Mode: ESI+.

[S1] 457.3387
86.097  100 "C5H12N+" | 185.165  31 "C10H21N2O+" | 213.160  24 "C11H21N2O2+" | 245.186  22 "C12H25N2O3+" | 72.081  19 "C4H10N+" | 70.066  10 "C4H8N+" | 199.181  8 "C11H23N2O+" | 120.081  8 "C8H10N+" | 227.176  7 "C12H23N2O2+" | 84.081  7 "C5H10N+" | 69.070  4 | 87.100  4
Call: Ion formula C23H45N4O5+; adduct and structure open. RT 3.4 min.

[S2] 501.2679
86.097  100 "C5H12N+" | 501.271  55 "precursor" | 70.065  31 "C4H8N+" | 120.081  29 "C8H10N+" | 72.081  25 "C4H10N+" | 84.081  22 "C5H10N+" | 140.069  14 "C5H11NNaO2+" | 84.045  8 "C4H6NO+" | 110.071  7 "C5H8N3+" | 104.053  7 | 129.102  6 "C6H13N2O+" | 88.040  6 "C3H6NO2+" | 185.128  5 "C9H17N2O2+" | 102.055  5 "C4H8NO2+"
Call: Ion C24H38N4NaO6+, likely [M+Na]+ of C24H38N4O6; structure open. Likely class: Polypeptides. Another ion of the same compound would help confirm this. RT 3.4 min.

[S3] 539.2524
86.097  100 "C5H12N+" | 261.090  52 | 104.053  32 "C4H10NS+" | 120.081  30 "C8H10N+" | 233.096  30 | 279.170  20 "C15H23N2O3+" | 70.065  19 "C4H8N+" | 188.074  19 "C8H14NO2S+" | 166.087  18 "C9H12NO2+" | 374.175  10 | 72.081  10 "C4H10N+" | 136.076  10 "C8H10NO+" | 56.050  9 "C3H6N+" | 84.081  7 "C5H10N+"
Call: Ion C25H39N4O7S+, likely [M+H]+ of C25H38N4O7S; structure open. Likely class: Polypeptides. RT 3.4 min.
Chance of each structure for C25H38N4O7S [M+H]+: CCC(C)C(NC(=O)C(CCC(=O)O)NC(=O)C(N)CCSC)C(=O)NC(Cc1ccccc1)C(=O)O (in silico) (0.08); CSCCC(N)C(=O)NC(CCC(=O)O)C(=O)NC(CC(C)C)C(=O)NC(Cc1ccccc1)C(=O)O (in silico) (0.03); none of these (0.89)

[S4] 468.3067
156.077  100 "C6H10N3O2+" | 110.071  74 "C5H8N3+" | 468.307  39 "precursor" | 344.174  4 | 95.060  4 "C5H7N2+"
Call: Ion C24H42N3O6+, likely [M+H]+ of C24H41N3O6; structure open. RT 3.5 min.

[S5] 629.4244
86.097  100 "C5H12N+" | 157.134  32 "C8H17N2O+" | 187.144  24 "C9H19N2O2+" | 215.139  23 "C10H19N2O3+" | 185.129  20 "C9H17N2O2+" | 72.081  20 "C4H10N+" | 70.065  20 "C4H8N+" | 120.081  13 "C8H10N+" | 381.250  12 | 197.128  11 "C10H17N2O2+" | 129.102  5 "C6H13N2O+" | 399.262  5 "C19H35N4O5+" | 159.093  5 "C10H11N2+" | 310.211  5
Call: Ion C30H57N6O8+, likely [M+H]+ of C30H56N6O8; structure open. RT 3.6 min.

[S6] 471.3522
86.097  100 "C5H12N+" | 199.181  35 "C11H23N2O+" | 227.176  33 "C12H23N2O2+" | 245.185  19 "C12H25N2O3+" | 72.081  4 "C4H10N+" | 84.081  4 "C5H10N+" | 70.066  3
Call: Ion formula C24H47N4O5+; adduct and structure open. RT 3.7 min.

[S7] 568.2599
87.044  100 "C4H7O2+" | 103.039  39 "C4H7O3+" | 171.065  17 "C8H11O4+" | 189.076  16 "C8H13O5+" | 86.097  7 | 70.065  7 | 85.029  6 "C4H5O2+" | 183.149  5 | 211.145  5 | 275.113  3
Call: Ion C24H42NO14+, likely [M+NH4]+ of C24H38O14; structure open. Likely class: Carboxylic acids and derivatives. RT 3.8 min.

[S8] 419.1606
419.162  100 "precursor" | 289.098  10 "C13H18N2NaO2S+ (C6H10O3 lost)" | 401.151  5 "C19H26N2NaO4S+ (H2O lost)" | 345.088  3 "C15H18N2NaO4S+ (C4H10O lost)" | 308.258  2 | 86.097  2 "C5H12N+" | 290.099  1 | 82.065  1 "C5H8N+" | 317.093  1 "C14H18N2NaO3S+ (C5H10O2 lost)" | 70.065  1 "C4H8N+" | 109.065  1 "C7H9O+" | 81.070  1 "C6H9+" | 84.081  1 "C5H10N+" | 121.101  1 "C9H13+"
Call: Ion C19H28N2NaO5S+, likely [M+Na]+ of C19H28N2O5S; structure open. RT 3.9 min.
Chance of each structure for C19H28N2O5S [M+Na]+: CC(C)(CO)C(O)C(=O)NCCC(=O)NCCSC(=O)Cc1ccccc1 (in silico) (0.21); none of these (0.79)

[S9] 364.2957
364.296  100 "precursor" | 335.269  37 "C20H35N2O2+ (CH3N lost)" | 347.269  27 "C21H35N2O2+ (NH3 lost)" | 317.259  12 "C20H33N2O+ (CH5NO lost)" | 95.060  9 "C5H7N2+" | 329.258  9 "C21H33N2O+ (H2O + NH3 lost)" | 336.272  4 | 348.273  3 | 346.286  3 "C21H36N3O+ (H2O lost)" | 81.070  3 "C6H9+" | 95.086  3 "C7H11+" | 109.076  2 "C6H9N2+" | 328.275  2 "C21H34N3+ (2 H2O lost)" | 107.086  2 "C8H11+"
Call: Ion formula C21H38N3O2+; adduct and structure open. RT 3.9 min.

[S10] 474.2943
474.296  100 "precursor" | 110.071  60 "C5H8N3+" | 156.077  26 "C6H10N3O2+" | 428.289  14 "C25H38N3O3+ (CH2O2 lost)" | 429.273  10 "C25H37N2O4+ (CH3NO lost)" | 95.060  8 "C5H7N2+" | 86.096  4 "C5H12N+" | 107.086  4 "C8H11+" | 112.087  4 "C5H10N3+" | 93.070  3 "C7H9+" | 84.081  3 "C5H10N+" | 105.070  3 "C8H9+" | 145.101  3 "C11H13+" | 81.070  3 "C6H9+"
Call: Ion formula C26H40N3O5+; adduct and structure open. RT 4.0 min.

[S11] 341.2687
109.065  100 "C7H9O+" | 182.118  30 | 95.049  30 "C6H7O+" | 111.081  26 "C7H11O+" | 121.101  26 "C9H13+" | 81.070  25 "C6H9+" | 95.086  25 "C7H11+" | 109.101  21 "C8H13+" | 93.070  19 "C7H9+" | 341.267  15 "precursor" | 69.070  14 "C5H9+" | 107.086  13 "C8H11+" | 83.086  12 "C6H11+" | 114.055  12
Call: Ion formula C20H37O4+; adduct and structure open. RT 4.0 min.

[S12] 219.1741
219.175  100 "precursor" | 203.143  16 "C14H19O+ (CH4 lost)" | 172.953  3 | 176.107  2 | 190.122  2 | 148.076  1 | 81.070  1 "C6H9+ (C9H14O lost)" | 175.148  1 "C13H19+ (C2H4O lost)" | 202.123  1 | 95.085  1 "C7H11+ (C8H12O lost)" | 137.966  1 | 86.995  1 | 69.070  1 "C5H9+ (C10H14O lost)" | 60.045  1
Call: Ion formula C15H23O+; adduct and structure open. RT 4.0 min.
Chance of each structure: 2-[1-methyl-2,4-bis(prop-1-en-2-yl)cyclohexyl]ethenone, C=C(C)C1CCC(C)(C=C=O)C(C(=C)C)C1 as [M+H]+ (0.08); 9-methylpentacyclo[7.3.1.14,12.02,7.06,11]tetradecan-4-ol, CC12CC3C4CC5(O)CC3C(C1)C(C5)C4C2 as [M+H]+ (0.05); C=C1CCC2C(C3C(C)(O)CCC13O)C2(C)C as [M+H-H2O]+ (0.04); none of these (0.83)

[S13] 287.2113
58.066  100 "C3H8N+" | 287.211  36 "precursor" | 244.170  21 "C16H22NO+ (C2H5N lost)" | 216.139  7 "C14H18NO+ (C4H9N lost)" | 242.154  6 "C16H20NO+ (C2H7N lost)" | 93.070  4 | 95.085  3 | 109.101  3 | 121.101  3 | 81.070  3
Call: Ion C18H27N2O+; neutral C18H26N2O, RDBE 7; structure open. RT 4.0 min.

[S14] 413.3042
95.086  100 "C7H11+" | 395.294  72 "C27H39O2+ (H2O lost)" | 141.091  51 | 145.102  39 "C11H13+" | 253.195  37 | 81.070  34 "C6H9+" | 413.305  32 "precursor" | 211.148  29 "C16H19+" | 147.117  29 "C11H15+" | 93.070  26 "C7H9+" | 159.117  24 "C12H15+" | 107.086  21 "C8H11+" | 121.101  20 "C9H13+" | 173.132  20 "C13H17+"
Call: Level 3: related to the [M+H-H2O]+ ion of 9-acetyl-17-hydroxy-10,14-dimethyl-20-oxahexacyclo[11.9.0.0<2,10>.0<4,9>.0<14, 19>.0<19,21>]docosane, CC(=O)C12CCCCC1CC1C3CC4OC45CC(O)CCC5(C)C3CCC12C, with +C2H4O (+44.0262 Da). 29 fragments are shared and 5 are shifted. Ion formula C27H41O3+. Treat the relationship as a lead only. RT 4.1 min.

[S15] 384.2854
384.286  100 "precursor" | 74.072  94 | 293.211  23 "C18H29O3+ (C2H9N3O lost)" | 139.112  14 "C9H15O+" | 311.222  10 "C18H31O4+ (C2H7N3 lost)" | 173.118  8 "C9H17O3+" | 109.101  4 "C8H13+" | 275.200  4 "C18H27O2+ (C2H11N3O2 lost)" | 93.070  4 "C7H9+" | 155.107  4 "C9H15O2+" | 151.112  4 | 81.070  4 | 95.086  3 | 165.127  3
Call: Ion formula probably C20H38N3O4+. RT 4.3 min.

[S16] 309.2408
193.159  100 "C13H21O+ (C6H12O2 lost)" | 81.070  58 "C6H9+" | 93.070  54 "C7H9+" | 95.085  46 "C7H11+" | 91.054  46 "C7H7+" | 95.049  43 "C6H7O+" | 97.101  37 "C7H13+" | 109.101  29 "C8H13+" | 107.086  29 "C8H11+" | 105.070  26 "C8H9+" | 69.070  24 "C5H9+" | 83.086  24 "C6H11+" | 121.101  13 "C9H13+ (C10H20O3 lost)" | 133.101  11 "C10H13+ (C9H20O3 lost)"
Call: Ion formula C19H33O3+; adduct and structure open. RT 4.3 min.
Chance of each structure for C19H34O4 [M+H-H2O]+: Avocadyne Acetate, C#CCCCCCCCCCCCC(O)CC(O)COC(C)=O (0.11); none of these (0.89)

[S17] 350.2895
279.232  100 "C18H31O2+ (H9NO3 lost)" | 95.086  62 "C7H11+" | 81.070  51 "C6H9+" | 261.221  37 "C18H29O+ (H11NO4 lost)" | 297.242  30 "C18H33O3+ (2 H2O + NH3 lost)" | 109.102  27 "C8H13+" | 90.977  27 | 67.055  22 "C5H7+" | 123.117  22 "C9H15+" | 107.086  16 "C8H11+" | 243.211  16 | 135.117  16 "C10H15+" | 93.070  15 "C7H9+" | 121.101  8 "C9H13+"
Call: Ion C18H40NO5+, likely [M+NH4]+ of C18H36O5; structure open. Likely class: Fatty Acyls. RT 4.3 min.
Chance of each structure for C18H36O5 [M+NH4]+: Isophloionolic acid, O=C(O)CCCCCCCC(O)C(O)CCCCCCCCO (0.19); none of these (0.81)

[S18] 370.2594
334.237  100 "C20H32NO3+ (2 H2O lost)" | 140.068  44 | 352.249  44 "C20H34NO4+ (H2O lost)" | 353.246  41 | 95.086  24 "C7H11+" | 119.086  13 "C9H11+" | 67.055  12 "C5H7+" | 121.102  12 "C9H13+" | 107.085  10 "C8H11+" | 228.047  10 | 93.070  10 "C7H9+" | 324.254  10 "C19H34NO3+ (CH2O2 lost)" | 335.236  9 | 81.070  9 "C6H9+"
Call: Ion formula C20H36NO5+; adduct and structure open. RT 4.4 min.

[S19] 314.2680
114.128  100 | 279.232  39 "C18H31O2+ (H2O + NH3 lost)" | 149.059  36 | 95.086  33 "C7H11+" | 81.070  31 "C6H9+" | 67.055  20 "C5H7+" | 109.101  18 "C8H13+" | 85.101  17 "C6H13+" | 113.096  17 "C7H13O+" | 149.133  16 "C11H17+ (C7H19NO3 lost)" | 72.081  15 | 133.101  9 "C10H13+ (C8H23NO3 lost)" | 93.070  8 "C7H9+" | 159.116  7
Call: Ion formula C18H36NO3+; adduct and structure open. RT 4.4 min.

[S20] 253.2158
69.070  100 "C5H9+ (C11H20O2 lost)" | 81.070  90 "C6H9+ (C10H20O2 lost)" | 83.086  90 "C6H11+ (C10H18O2 lost)" | 95.086  87 "C7H11+ (C9H18O2 lost)" | 97.101  86 "C7H13+ (C9H16O2 lost)" | 217.195  79 "C16H25+ (2 H2O lost)" | 135.117  64 "C10H15+ (C6H14O2 lost)" | 121.101  54 "C9H13+ (C7H16O2 lost)" | 67.055  48 "C5H7+ (C11H22O2 lost)" | 107.086  43 "C8H11+ (C8H18O2 lost)" | 55.055  43 "C4H7+ (C12H22O2 lost)" | 133.101  43 "C10H13+ (C6H16O2 lost)" | 161.133  42 | 109.101  42 "C8H13+ (C8H16O2 lost)"
Call: Ion formula C16H29O2+; adduct and structure open. Likely class: Fatty Acyls. RT 4.5 min.

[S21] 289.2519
93.070  100 "C7H9+ (C13H24O lost)" | 81.070  22 "C6H9+" | 95.086  21 "C7H11+ (C13H22O lost)" | 121.101  21 "C9H13+ (C11H20O lost)" | 109.101  14 "C8H13+ (C12H20O lost)" | 107.086  14 "C8H11+ (C12H22O lost)" | 289.253  14 "precursor" | 83.086  14 "C6H11+" | 97.101  14 "C7H13+ (C13H20O lost)" | 69.070  13 "C5H9+" | 135.117  12 "C10H15+ (C10H18O lost)" | 95.049  10 "C6H7O+ (C14H26 lost)" | 119.086  10 "C9H11+ (C11H22O lost)" | 123.117  10 "C9H15+ (C11H18O lost)"
Call: Ion formula C20H33O+; adduct and structure open. Likely class: Prenol lipids. RT 4.5 min.

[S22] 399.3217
70.065  100 "C4H8N+" | 363.301  84 "C22H39N2O2+ (2 H2O lost)" | 95.086  38 "C7H11+" | 381.312  38 "C22H41N2O3+ (H2O lost)" | 81.070  28 "C6H9+" | 327.231  14 | 58.066  12 "C3H8N+" | 121.101  12 "C9H13+" | 135.117  12 "C10H15+" | 161.133  11 "C12H17+" | 71.086  11 "C5H11+" | 67.055  10 "C5H7+" | 107.086  10 "C8H11+" | 109.101  10 "C8H13+"
Call: Ion C22H43N2O4+, likely [M+H]+ of C22H42N2O4; structure open. RT 4.5 min.

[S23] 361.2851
361.286  100 "precursor" | 72.081  93 "C4H10N+" | 344.259  76 "C22H34NO2+ (NH3 lost)" | 81.070  39 "C6H9+" | 147.081  28 "C10H11O+" | 67.055  27 "C5H7+" | 273.184  21 "C18H25O2+ (C4H12N2 lost)" | 109.102  21 "C8H13+" | 69.070  20 "C5H9+" | 95.086  19 "C7H11+" | 93.070  12 "C7H9+" | 163.076  12 "C10H11O2+ (C12H26N2 lost)" | 290.211  11 "C18H28NO2+ (C4H9N lost)" | 175.075  10 "C11H11O2+ (C11H26N2 lost)"
Call: Ion formula C22H37N2O2+; adduct and structure open. RT 4.6 min.

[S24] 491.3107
84.081  100 "C5H10N+" | 473.301  77 "C27H41N2O5+ (H2O lost)" | 130.086  43 "C6H12NO2+" | 255.170  33 "C13H23N2O3+" | 128.071  23 "C6H10NO2+" | 183.186  22 "C11H23N2+" | 166.159  20 "C11H20N+" | 327.195  16 "C21H27O3+ (C6H16N2O3 lost)" | 128.107  15 "C7H14NO+" | 491.311  15 "precursor" | 474.305  13 | 455.287  12 | 100.112  11 "C6H14N+" | 405.236  11 "C22H33N2O5+ (C5H10O lost)"
Call: Ion formula probably C27H43N2O6+. RT 4.6 min.

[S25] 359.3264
341.317  100 "C20H41N2O2+ (H2O lost)" | 324.290  90 "C20H38NO2+ (H2O + NH3 lost)" | 359.328  54 "precursor" | 72.081  51 "C4H10N+" | 81.070  24 "C6H9+" | 300.288  21 "C18H38NO2+ (C2H5NO lost)" | 95.086  20 "C7H11+" | 109.101  19 "C8H13+" | 145.101  18 "C11H13+" | 67.055  11 "C5H7+" | 325.293  9 | 93.070  9 "C7H9+" | 121.101  7 "C9H13+" | 69.070  7 "C5H9+"
Call: Ion C20H43N2O3+, likely [M+H]+ of C20H42N2O3; structure open. RT 4.6 min.
Chance of each structure for C20H42N2O3 [M+H]+: NCCCCNC(=O)CCCCCCCCC(O)CCCCCCO (in silico) (0.09); NCCCCNC(=O)CCCCCCCC(O)CCCCCCCO (in silico) (0.07); none of these (0.84)

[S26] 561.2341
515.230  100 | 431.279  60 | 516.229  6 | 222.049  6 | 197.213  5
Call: No confident match or formula. RT 4.7 min.

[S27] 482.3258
75.027  100 "C3H7S+" | 92.053  26 "C3H10NS+" | 428.299  18 "C27H42NOS+ (3 H2O lost)" | 429.301  15 | 446.308  14 "C27H44NO2S+ (2 H2O lost)" | 337.252  14 "C24H33O+ (C3H15NO3S lost)" | 411.289  13 | 95.086  6 "C7H11+" | 159.117  6 "C12H15+" | 161.132  6 "C12H17+" | 393.278  5 | 174.094  4 "C8H16NOS+" | 126.022  4 "C2H8NO3S+" | 93.070  4 "C7H9+"
Call: Ion C27H48NO4S+, likely [M+H]+ of C27H47NO4S; structure open. Likely class: Steroids and steroid derivatives. RT 4.7 min.
Chance of each structure for C27H47NO4S [M+H]+: CSCCNC(=O)CCC(C)C1CCC2C3C(O)CC4CC(O)CCC4(C)C3CC(O)C12C (0.45); CSCCNC(=O)CCC(C)C1CCC2C3C(O)C(O)C4CC(O)CCC4(C)C3CCC12C (0.14); CSCCNC(=O)CCC(C)C1C(O)CC2C3C(O)CC4CC(O)CCC4(C)C3CCC21C (in silico) (0.03); none of these (0.38)

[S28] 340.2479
322.238  100 "C19H32NO3+ (H2O lost)" | 340.249  16 "precursor" | 323.241  10
Call: Ion C19H34NO4+, likely [M+H]+ of C19H33NO4; structure open. RT 4.8 min.

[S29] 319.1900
165.091  100 "C10H13O2+ (C9H14O2 lost)" | 301.179  25 "C19H25O3+ (H2O lost)" | 203.107  25 "C13H15O2+ (C6H12O2 lost)" | 283.169  23 "C19H23O2+ (2 H2O lost)" | 149.096  14 "C10H13O+ (C9H14O3 lost)" | 189.091  13 "C12H13O2+ (C7H14O2 lost)" | 177.091  12 "C11H13O2+ (C8H14O2 lost)" | 319.191  10 "precursor" | 125.096  8 "C8H13O+ (C11H14O3 lost)" | 137.096  6 "C9H13O+ (C10H14O3 lost)" | 109.102  6 "C8H13+" | 273.149  6 "C17H21O3+ (C2H6O lost)" | 107.085  6 "C8H11+" | 93.070  5 "C7H9+"
Call: Ion formula C19H27O4+; adduct and structure open. RT 4.9 min.

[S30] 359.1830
359.183  100 "precursor" | 341.174  11 "C19H26NaO4+ (H2O lost)" | 95.086  2 "C7H11+" | 81.070  2 "C6H9+" | 109.102  2 "C8H13+" | 93.070  2 "C7H9+" | 111.081  2 "C7H11O+" | 119.085  1 "C9H11+" | 121.101  1 "C9H13+" | 342.177  1 | 131.086  1 "C10H11+" | 149.133  1 "C11H17+" | 229.249  1 | 133.100  1 "C10H13+"
Call: Ion C19H28NaO5+, likely [M+Na]+ of C19H28O5; structure open. RT 4.9 min.

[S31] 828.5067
205.071  100 "C8H13O6+" | 127.039  75 "C6H7O3+" | 109.029  64 "C6H5O2+" | 145.050  41 "C6H9O4+" | 85.029  41 "C4H5O2+" | 97.028  34 "C5H5O2+" | 187.061  20 "C8H11O5+" | 86.097  11 | 69.034  10 "C4H5O+" | 169.050  8 "C8H9O4+" | 439.357  7 "C30H47O2+" | 120.081  6 | 139.039  6 "C7H7O3+" | 632.734  5
Call: Ion C43H74NO14+, likely [M+NH4]+ of C43H70O14; structure open. RT 5.1 min.

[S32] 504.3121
504.312  100 "precursor" | 118.087  20 "C5H12NO2+" | 81.070  6 "C6H9+" | 107.086  6 "C8H11+" | 190.036  6 | 343.232  5 "C19H35O3S+ (C8H12NNaO lost)" | 403.256  5 "C24H37NO2S+•" | 336.349  5 | 57.912  5
Call: Ion C27H47NNaO4S+, likely [M+Na]+ of C27H47NO4S; structure open. Likely class: Steroids and steroid derivatives. Another ion of the same compound would help confirm this. RT 5.1 min.

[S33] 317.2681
97.101  100 "C7H13+" | 83.086  83 "C6H11+" | 69.070  79 "C5H9+" | 95.086  56 "C7H11+" | 81.070  52 "C6H9+" | 111.117  43 "C8H15+" | 263.237  43 "C18H31O+ (3 H2O lost)" | 245.226  38 "C18H29+ (H8O4 lost)" | 109.101  36 "C8H13+" | 121.101  32 "C9H13+ (C9H24O4 lost)" | 55.055  30 "C4H7+" | 281.247  29 "C18H33O2+ (2 H2O lost)" | 149.133  27 "C11H17+ (C7H20O4 lost)" | 135.117  25 "C10H15+ (C8H22O4 lost)"
Call: Ion C18H37O4+, likely [M+H]+ of C18H36O4; structure open. RT 5.1 min.
